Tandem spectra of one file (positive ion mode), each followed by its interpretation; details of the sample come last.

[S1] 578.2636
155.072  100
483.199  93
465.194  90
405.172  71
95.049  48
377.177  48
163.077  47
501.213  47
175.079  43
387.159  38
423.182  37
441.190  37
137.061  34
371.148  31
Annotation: Ion formula C29H40NO11+; adduct and structure open. Eluted at 3.1 min.

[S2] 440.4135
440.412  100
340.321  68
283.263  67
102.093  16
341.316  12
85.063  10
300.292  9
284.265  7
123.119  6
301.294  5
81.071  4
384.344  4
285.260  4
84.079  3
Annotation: Ion C27H54NO3+, likely [M+H]+ of C27H53NO3; structure open. Eluted at 4.1 min.
Structure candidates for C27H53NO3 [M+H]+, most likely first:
  CCCCCCCCCCCCCCCC(=O)OCCN1C(C)(C)CC(O)CC1(C)C (in silico) 20%
  not listed 80%

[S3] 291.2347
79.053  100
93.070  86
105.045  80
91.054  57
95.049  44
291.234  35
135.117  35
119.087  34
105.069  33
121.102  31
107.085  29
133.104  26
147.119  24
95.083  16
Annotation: Ion formula C19H31O2+; adduct and structure open. Eluted at 4.2 min.
Structure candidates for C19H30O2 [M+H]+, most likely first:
  androst-5-en-3beta,17beta-diol, CC12CCC(O)CC1=CCC1C2CCC2(C)C(O)CCC12 10%
  not listed 90%

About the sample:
Mass spectrometer: Maxis II HD Bruker q-TOF
Run type: standard
Data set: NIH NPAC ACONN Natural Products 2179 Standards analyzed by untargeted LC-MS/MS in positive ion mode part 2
